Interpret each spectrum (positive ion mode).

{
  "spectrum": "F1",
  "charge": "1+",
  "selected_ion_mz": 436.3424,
  "peakList": [[321.1310, 4], [279.1598, 5, "C16H23O4+ (C10H23N lost)"], [205.0687, 2], [184.0728, 8], [167.0338, 15, "C8H7O4+"], [150.0269, 4], [149.0233, 100, "C8H5O3+"], [116.1436, 4], [116.0710, 7], [114.0665, 34], [88.1127, 7], [74.0971, 14], [71.0862, 16, "C5H11+"], [59.0611, 10], [57.0707, 7, "C4H9+"]]
}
C26H46NO4+; most likely C26H42O4 as [M+NH4]+. No structure assigned. Likely class: Benzene and substituted derivatives. (p = 0.92). RT 0.6 min.

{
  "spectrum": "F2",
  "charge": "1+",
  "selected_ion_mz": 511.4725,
  "peakList": [[471.1308, 13], [311.2583, 29, "C19H35O3+"], [184.0738, 26], [147.0651, 34, "C6H11O4+"], [138.9067, 9], [133.0860, 9], [129.0549, 46, "C6H9O3+"], [115.0013, 4], [114.0664, 9], [113.1329, 4], [111.1173, 4, "C8H15+"], [111.0443, 37, "C6H7O2+"], [104.1075, 10], [101.0602, 33, "C5H9O2+"], [99.1172, 11, "C7H15+"], [96.9224, 13], [89.0603, 18], [88.1129, 5], [86.0968, 4], [85.1018, 60, "C6H13+"], [83.0496, 5, "C5H7O+"], [80.9485, 13], [74.0972, 13], [73.0291, 4, "C3H5O2+"], [71.0863, 100, "C5H11+"], [59.0611, 9], [57.0707, 77, "C4H9+"], [55.0550, 9, "C4H7+"]]
}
Ion formula C32H63O4+; adduct and structure open. Likely class: Fatty Acyls. (p = 0.99). RT 0.6 min.

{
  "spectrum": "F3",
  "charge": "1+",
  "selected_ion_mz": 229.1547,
  "peakList": [[229.1546, 100, "precursor"], [196.0713, 1], [183.0955, 2], [182.0925, 6], [170.0813, 1, "C8H12NO3+ (C3H9N lost)"], [168.0766, 2], [153.1390, 1, "C9H17N2+ (C2H4O3 lost)"], [151.0699, 1], [150.0662, 5], [143.0903, 1], [142.0864, 17, "C7H12NO2+ (C4H9NO lost)"], [136.0504, 1], [132.0656, 1, "C5H10NO3+ (C6H11N lost)"], [126.0914, 1, "C7H12NO+ (C4H9NO2 lost)"], [124.0870, 2], [124.0760, 2, "C7H10NO+ (C4H11NO2 lost)"], [116.0715, 1], [114.0666, 1], [114.0554, 2, "C5H8NO2+ (C6H13NO lost)"], [112.8959, 1], [100.0762, 1, "C5H10NO+ (C6H11NO2 lost)"], [98.0968, 1], [96.0813, 1], [72.0812, 1, "C4H10N+ (C7H11NO3 lost)"], [70.0659, 14, "C4H8N+ (C7H13NO3 lost)"], [60.0816, 4, "C3H10N+ (C8H11NO3 lost)"], [58.0660, 4, "C3H8N+ (C8H13NO3 lost)"], [55.0551, 1]]
}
Ion formula C11H21N2O3+; adduct and structure open. (p = 0.92). RT 0.7 min.
Candidates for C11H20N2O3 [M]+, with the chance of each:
- Tmap, CC(C(=O)N1CCCC1C(=O)[O-])[N+](C)(C)C (0.10)
- not listed (0.90)

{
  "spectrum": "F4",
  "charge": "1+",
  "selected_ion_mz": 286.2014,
  "peakList": [[286.2012, 40, "precursor"], [227.1276, 10, "C12H19O4+ (C3H9N lost)"], [226.0819, 4], [169.9858, 2], [150.0662, 3], [144.1019, 3], [128.0708, 12, "C6H10NO2+ (C9H18O2 lost)"], [112.8960, 35], [97.1017, 4, "C7H13+ (C8H15NO4 lost)"], [96.9223, 6], [86.0323, 3], [85.0290, 100, "C4H5O2+"], [74.0971, 6, "C4H12N+"], [60.0816, 8, "C3H10N+"]]
}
Level 3: CAR 8:1 | C15H27NO4 | [M+H]+. The chain is known only by its carbons and double bonds. RT 0.7 min.

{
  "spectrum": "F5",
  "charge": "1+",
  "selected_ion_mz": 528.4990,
  "peakList": [[511.4748, 23, "C32H63O4+ (NH3 lost)"], [383.1002, 5], [375.1557, 6], [329.2693, 16, "C19H37O4+ (C13H29N lost)"], [312.2628, 5], [311.2586, 49], [216.9233, 6], [184.0726, 5], [147.0653, 35, "C6H11O4+"], [129.0548, 43, "C6H9O3+"], [116.8917, 14], [114.8934, 65], [114.0670, 25], [113.1331, 5, "C8H17+"], [112.8962, 99], [111.0445, 40, "C6H7O2+"], [101.0603, 47, "C5H9O2+"], [99.1174, 6, "C7H15+"], [98.9197, 20], [96.9224, 43], [89.0604, 6], [85.1018, 63, "C6H13+"], [82.9460, 4], [80.9485, 30], [74.0971, 9], [71.0862, 100, "C5H11+"], [70.0654, 4], [57.0707, 79, "C4H9+"]]
}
C32H66NO4+; most likely C32H62O4 as [M+NH4]+. No structure assigned. Likely class: Fatty Acyls. (p = 0.97). RT 0.7 min.

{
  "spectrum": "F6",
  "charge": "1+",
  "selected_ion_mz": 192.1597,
  "peakList": [[192.1594, 100, "precursor"], [175.1523, 6], [174.1488, 87, "C9H20NO2+ (H2O lost)"], [156.1383, 25, "C9H18NO+ (2 H2O lost)"], [150.0269, 3], [149.0232, 7], [138.1275, 2, "C9H16N+ (3 H2O lost)"], [134.1176, 2], [133.1012, 6], [133.0647, 3], [132.0445, 4], [131.0854, 3], [128.0194, 5], [119.0855, 3], [116.1072, 16, "C6H14NO+ (C3H8O2 lost)"], [114.0915, 4, "C6H12NO+ (C3H10O2 lost)"], [107.0858, 2], [105.0702, 5], [98.0969, 39, "C6H12N+ (C3H10O3 lost)"], [96.0813, 2, "C6H10N+ (C3H12O3 lost)"], [93.0704, 3], [91.0548, 4], [81.0705, 5, "C6H9+ (C3H13NO3 lost)"], [79.0548, 2], [70.0658, 3], [69.0706, 3], [59.0499, 9, "C3H7O+ (C6H15NO2 lost)"], [58.0659, 6]]
}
C9H21NO3, [M+H]+: Triisopropanolamine or an isomer (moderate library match). CC(O)CN(CC(C)O)CC(C)O. RT 0.8 min.

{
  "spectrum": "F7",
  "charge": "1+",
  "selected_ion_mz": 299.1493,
  "peakList": [[267.1228, 8, "C14H19O5+ (CH4O lost)"], [165.0759, 16, "C6H13O5+ (C9H10O lost)"], [147.0651, 21, "C6H11O4+ (C9H12O2 lost)"], [136.0839, 8], [135.0806, 100, "C9H11O+ (C6H12O5 lost)"], [134.0681, 7], [133.0650, 40, "C9H9O+ (C6H14O5 lost)"], [129.0548, 42, "C6H9O3+ (C9H14O3 lost)"], [119.0858, 11, "C9H11+ (C6H12O6 lost)"], [111.0445, 26, "C6H7O2+ (C9H16O4 lost)"], [108.0890, 5], [107.0859, 63, "C8H11+ (C7H12O6 lost)"], [105.0703, 6, "C8H9+ (C7H14O6 lost)"], [103.0394, 9, "C4H7O3+ (C11H16O3 lost)"], [99.0445, 15, "C5H7O2+"], [95.0859, 4, "C7H11+"], [91.0546, 7, "C7H7+"], [87.0447, 10, "C4H7O2+"], [85.0290, 28, "C4H5O2+"], [83.0498, 28, "C5H7O+"], [81.0339, 5, "C5H5O+"], [79.0548, 4, "C6H7+"], [71.0499, 8, "C4H7O+"], [69.0342, 87, "C4H5O+"], [67.0550, 5, "C5H7+"], [61.0292, 6, "C2H5O2+"], [59.0612, 10], [57.0343, 6, "C3H5O+"]]
}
C15H23O6+; most likely C15H22O6 as [M+H]+. No structure assigned. (p = 0.96). RT 0.8 min.
Candidates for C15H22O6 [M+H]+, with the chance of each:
- Cc1ccc(C2OCC(O)C(C(O)C(O)CO)O2)cc1C (0.14)
- Cc1ccc(C2OC(CO)C(O)C(C(O)CO)O2)cc1C (0.11)
- Cc1ccc(C2OCC(O)C(C(O)C(O)CO)O2)c(C)c1 (0.05)
- not listed (0.70)

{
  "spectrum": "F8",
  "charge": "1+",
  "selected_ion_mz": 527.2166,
  "peakList": [[527.2170, 54, "precursor"], [402.2130, 5], [401.2086, 41, "C20H34O6P+ (C2H7O4P lost)"], [245.0935, 25, "C11H18O4P+"], [241.0621, 20, "C11H14O4P+"], [227.0677, 66, "C7H16O6P+"], [227.0448, 2], [197.0574, 11, "C6H14O5P+"], [189.0312, 57, "C7H10O4P+"], [179.0467, 9, "C6H12O4P+"], [127.0156, 100, "C2H8O4P+"], [114.0665, 2], [113.0003, 2], [104.1076, 5], [101.0601, 7, "C5H9O2+"], [83.0498, 38, "C5H7O+"], [71.0498, 10, "C4H7O+"], [59.0613, 6], [57.0708, 6, "C4H9+"]]
}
C22H41O10P2+; most likely C22H40O10P2 as [M+H]+. No structure assigned. (p = 0.91). RT 0.9 min.
Candidates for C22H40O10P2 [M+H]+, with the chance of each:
- COP(=O)(OC)OCC(CO)(CO)COP(=O)(OC)Oc1ccc(C(C)(C)C)cc1C(C)(C)C (in silico) (0.13)
- COP(=O)(OC)OCC(CO)(CO)COP(=O)(OC)Oc1c(C(C)(C)C)cccc1C(C)(C)C (in silico) (0.04)
- not listed (0.83)

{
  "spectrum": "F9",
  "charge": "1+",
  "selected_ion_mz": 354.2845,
  "peakList": [[175.1329, 6, "C9H19O3+ (C8H21NO3 lost)"], [163.1329, 3], [119.0706, 4], [104.0792, 3], [103.0758, 100, "C5H11O2+"], [101.0966, 3], [89.0602, 3], [87.0446, 11, "C4H7O2+"], [59.0500, 20, "C3H7O+"]]
}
C17H40NO6+; most likely C17H36O6 as [M+NH4]+. No structure assigned. Likely class: Organooxygen compounds. (p = 0.95). RT 0.9 min.
Candidates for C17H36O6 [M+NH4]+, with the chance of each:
- CCCCOCCOCCOCOCCOCCOCCCC (0.42)
- not listed (0.58)

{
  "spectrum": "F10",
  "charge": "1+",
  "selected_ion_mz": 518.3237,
  "peakList": [[518.3246, 20, "precursor"], [500.3142, 2], [185.0771, 4], [184.0734, 100], [132.1383, 3], [125.0001, 12, "C2H6O4P+"], [119.0860, 4], [104.1075, 26, "C5H14NO+"], [102.1282, 2], [88.1126, 3], [86.0970, 21, "C5H12N+"], [74.0971, 4, "C4H12N+"], [60.0816, 5, "C3H10N+"], [59.0612, 12]]
}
LPC 18:3, C26H48NO7P, [M+H]+; lysophosphatidylcholine by its class-specific fragments. The chain is known only by its carbons and double bonds. RT 1.0 min.

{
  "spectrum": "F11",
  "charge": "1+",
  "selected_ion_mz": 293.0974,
  "peakList": [[293.0978, 17, "precursor"], [247.0925, 3, "C9H15N2O6+ (CH2O2 lost)"], [161.0641, 4], [160.0604, 100, "C6H10NO4+ (*CCN(CC(=O)O)CC(=O)O)"], [133.0693, 2], [132.0657, 67, "C5H10NO3+ (C5H7NO5 lost)"], [114.0553, 11, "C5H8NO2+ (C5H9NO6 lost)"], [102.0554, 4, "C4H8NO2+ (C6H9NO6 lost)"], [88.0399, 7, "C3H6NO2+"], [86.0606, 10, "C4H8NO+"], [74.0607, 6, "C3H8NO+"], [60.0452, 2, "C2H6NO+"]]
}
EDTA, C10H16N2O8, [M+H]+, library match (level 2). SMILES O=C(O)CN(CCN(CC(=O)O)CC(=O)O)CC(=O)O Stereochemistry is not determined. RT 1.0 min.

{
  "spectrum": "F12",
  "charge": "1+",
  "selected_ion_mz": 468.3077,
  "peakList": [[468.3089, 48, "precursor"], [271.2267, 5, "C16H31O3+ (C6H16NO4P lost)"], [199.0926, 3], [198.0890, 100, "C6H17NO4P+"], [185.0774, 2], [184.0734, 70], [139.0155, 26, "C3H8O4P+"], [125.0000, 6, "C2H6O4P+"], [104.1074, 30, "C5H14NO+"], [95.0860, 3], [88.1126, 8, "C5H14N+"], [86.0970, 39, "C5H12N+"], [74.0972, 3], [71.0862, 2], [60.0816, 9, "C3H10N+"], [59.0612, 31], [57.0708, 2]]
}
Fragments are those of a lysophosphatidylcholine. Mass fits LPC 14:0, C22H46NO7P, as [M+H]+. Branching and the place of the chain on the backbone are not determined. RT 1.0 min.

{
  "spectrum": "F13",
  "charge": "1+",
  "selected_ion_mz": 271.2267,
  "peakList": [[271.2267, 100, "precursor"], [254.2472, 5], [240.2312, 2], [215.2003, 12, "C13H27O2+ (C3H4O lost)"], [197.1897, 9, "C13H25O+ (C3H6O2 lost)"], [195.1368, 2], [135.1013, 2], [123.1170, 11, "C9H15+ (C7H16O3 lost)"], [119.0856, 8, "C9H11+ (C7H20O3 lost)"], [111.1171, 1], [111.0807, 1], [109.1016, 16, "C8H13+ (C8H18O3 lost)"], [104.1075, 2], [103.0757, 4, "C5H11O2+ (C11H20O lost)"], [100.0760, 4], [97.1017, 13, "C7H13+ (C9H18O3 lost)"], [95.0860, 31, "C7H11+ (C9H20O3 lost)"], [89.0603, 6], [86.0966, 1], [85.1017, 20, "C6H13+ (C10H18O3 lost)"], [83.0861, 9, "C6H11+ (C10H20O3 lost)"], [81.0704, 21, "C6H9+ (C10H22O3 lost)"], [71.0862, 44, "C5H11+"], [69.0705, 10, "C5H9+"], [67.0549, 12, "C5H7+"], [57.0707, 40, "C4H9+"], [57.0343, 17, "C3H5O+"], [55.0550, 6, "C4H7+"]]
}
Ion formula C16H31O3+; adduct and structure open. Likely class: Glycerolipids. (p = 1.00). RT 1.0 min.

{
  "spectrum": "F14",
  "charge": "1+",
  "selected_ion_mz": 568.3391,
  "peakList": [[568.3410, 10, "precursor"], [185.0771, 3], [184.0734, 100], [125.0000, 10, "C2H6O4P+"], [104.1074, 5, "C5H14NO+"], [86.0970, 19, "C5H12N+"], [74.0971, 7, "C4H12N+"], [60.0816, 4], [59.0612, 4]]
}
Fragments are those of a lysophosphatidylcholine. Mass fits LPC 22:6, C30H50NO7P, as [M+H]+. RT 1.0 min.

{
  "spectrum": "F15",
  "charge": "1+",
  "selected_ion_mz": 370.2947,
  "peakList": [[370.2950, 52, "precursor"], [315.1360, 6], [314.1231, 4], [313.1198, 8], [311.2222, 4], [272.2298, 2], [271.2265, 4], [268.2630, 5, "C17H34NO+ (C4H6O3 lost)"], [175.0154, 6], [144.1020, 3], [135.1169, 2], [133.0648, 3], [121.1012, 3], [109.1014, 3], [95.0860, 3], [93.0705, 2], [86.0324, 2], [85.0290, 100, "C4H5O2+"], [83.0861, 2], [83.0498, 12, "C5H7O+"], [81.0706, 3], [74.0971, 5, "C4H12N+"], [71.0863, 3], [69.0705, 3], [67.0549, 3], [60.0816, 10, "C3H10N+"], [59.0612, 14], [57.0707, 4, "C4H9+"]]
}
CAR 14:1, C21H39NO4, [M+H]+; acylcarnitine by its class-specific fragments. RT 1.0 min.

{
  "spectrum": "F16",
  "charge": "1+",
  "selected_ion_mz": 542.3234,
  "peakList": [[542.3243, 21, "precursor"], [526.1839, 5], [525.1805, 17], [524.3165, 2], [497.2057, 3], [469.1185, 2], [337.0230, 4], [185.0766, 4], [184.0733, 100], [147.1169, 4, "C11H15+"], [125.0000, 13, "C2H6O4P+"], [104.1074, 40, "C5H14NO+"], [88.1127, 3], [86.0970, 27, "C5H12N+"], [83.0498, 6, "C5H7O+"], [60.0816, 7, "C3H10N+"], [59.0612, 23], [57.0707, 3]]
}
[M+H]+ of LPC 20:5, C28H48NO7P (rule-based lipid annotation). RT 1.1 min.

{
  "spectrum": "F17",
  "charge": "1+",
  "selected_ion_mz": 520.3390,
  "peakList": [[520.3397, 8, "precursor"], [185.0768, 4], [184.0733, 100], [125.0000, 10, "C2H6O4P+"], [104.1074, 4], [86.0970, 18, "C5H12N+"], [60.0816, 4, "C3H10N+"]]
}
Lipid: LPC 18:2 (C26H50NO7P, [M+H]+). The chain is known only by its carbons and double bonds. RT 1.1 min.

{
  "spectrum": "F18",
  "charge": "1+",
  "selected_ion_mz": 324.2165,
  "peakList": [[293.2118, 8], [279.1580, 6], [223.1326, 8, "C13H19O3+ (C5H11NO lost)"], [222.1573, 3], [221.1531, 9, "C14H21O2+ (C4H9NO2 lost)"], [205.0861, 11], [150.0263, 6], [149.0234, 100, "C8H5O3+ (C10H25NO lost)"], [121.1017, 3], [109.1018, 3], [105.0703, 3], [95.0860, 5, "C7H11+"], [93.0704, 4, "C7H9+"], [83.0862, 3], [81.0705, 6, "C6H9+"], [79.0549, 3], [69.0707, 4], [67.0551, 5, "C5H7+"], [59.0612, 4], [57.0707, 13, "C4H9+"]]
}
C18H30NO4+; most likely C18H26O4 as [M+NH4]+. No structure assigned. (p = 0.91). RT 1.1 min.

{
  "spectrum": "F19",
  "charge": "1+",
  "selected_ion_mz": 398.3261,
  "peakList": [[398.3264, 56, "precursor"], [339.2529, 2], [299.1627, 2], [147.0804, 3], [144.1020, 3], [135.1169, 2], [133.0649, 2], [128.1074, 3], [121.1015, 3], [119.0858, 6, "C9H11+"], [109.1016, 3], [107.0858, 4, "C8H11+"], [105.0703, 3], [95.0861, 5, "C7H11+"], [93.0704, 4, "C7H9+"], [91.0548, 3], [88.1127, 6, "C5H14N+"], [86.0325, 2], [85.0290, 100, "C4H5O2+"], [83.0862, 3], [81.0706, 5, "C6H9+"], [74.0973, 5, "C4H12N+"], [69.0706, 3], [67.0552, 3], [60.0816, 9, "C3H10N+"], [59.0612, 27], [57.0708, 3], [55.0551, 2]]
}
Lipid: CAR 16:1 (C23H43NO4, [M+H]+). The chain is known only by its carbons and double bonds. RT 1.2 min.

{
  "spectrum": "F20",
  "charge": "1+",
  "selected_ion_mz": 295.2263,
  "peakList": [[295.2271, 14, "precursor"], [278.2196, 14], [277.2161, 100, "C18H29O2+ (H2O lost)"], [179.1430, 48, "C12H19O+ (C6H12O2 lost)"], [163.1117, 14, "C11H15O+ (C7H16O2 lost)"], [161.1324, 36, "C12H17+ (C6H14O3 lost)"], [151.1117, 39, "C10H15O+ (C8H16O2 lost)"], [149.1325, 18, "C11H17+ (C7H14O3 lost)"], [147.1169, 20, "C11H15+ (C7H16O3 lost)"], [135.1169, 30, "C10H15+ (C8H16O3 lost)"], [133.1014, 16, "C10H13+ (C8H18O3 lost)"], [121.1014, 23, "C9H13+ (C9H18O3 lost)"], [119.0858, 18, "C9H11+ (C9H20O3 lost)"], [109.1015, 19, "C8H13+ (C10H18O3 lost)"], [107.0859, 31, "C8H11+ (C10H20O3 lost)"], [105.0703, 26, "C8H9+ (C10H22O3 lost)"], [99.0809, 67, "C6H11O+ (C12H20O2 lost)"], [97.1016, 13, "C7H13+ (C11H18O3 lost)"], [95.0860, 39, "C7H11+"], [93.0704, 55, "C7H9+"], [91.0548, 29, "C7H7+"], [83.0861, 19, "C6H11+"], [83.0498, 15, "C5H7O+"], [81.0705, 49, "C6H9+"], [79.0549, 38, "C6H7+"], [71.0862, 90, "C5H11+"], [69.0706, 26, "C5H9+"], [67.0550, 43, "C5H7+"]]
}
Ion formula C18H31O3+; adduct and structure open. (p = 1.00). RT 1.2 min.

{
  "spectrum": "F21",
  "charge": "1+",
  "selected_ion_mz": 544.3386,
  "peakList": [[544.3397, 24, "precursor"], [526.3289, 3], [185.0770, 3], [184.0734, 100], [125.0000, 12, "C2H6O4P+"], [104.1074, 29, "C5H14NO+"], [86.0970, 21, "C5H12N+"], [60.0816, 5, "C3H10N+"]]
}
LPC 20:4, C28H50NO7P, [M+H]+; lysophosphatidylcholine by its class-specific fragments. Double-bond position and branching are not determined. RT 1.2 min.

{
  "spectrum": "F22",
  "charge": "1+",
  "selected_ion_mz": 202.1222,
  "peakList": [[202.1226, 100, "precursor"], [175.0948, 3], [174.0914, 41, "C11H12NO+ (C2H4 lost)"], [173.0836, 1], [102.0917, 1]]
}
C13H16NO+; most likely C13H15NO as [M+H]+. No structure assigned. Likely class: Quinolines and derivatives. (p = 0.74). RT 1.3 min.
Candidates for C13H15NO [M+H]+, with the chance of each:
- 6-ethoxy-2,4-dimethylquinoline, CCOc1ccc2nc(C)cc(C)c2c1 (0.42)
- 6-ethoxy-2,3-dimethylquinoline, CCOc1ccc2nc(C)c(C)cc2c1 (0.03)
- not listed (0.55)

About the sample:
Sample origin: Homo sapiens
This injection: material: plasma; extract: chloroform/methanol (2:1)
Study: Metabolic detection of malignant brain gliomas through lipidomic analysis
Keywords: Malignant brain gliomas, Lipidomics
MassIVE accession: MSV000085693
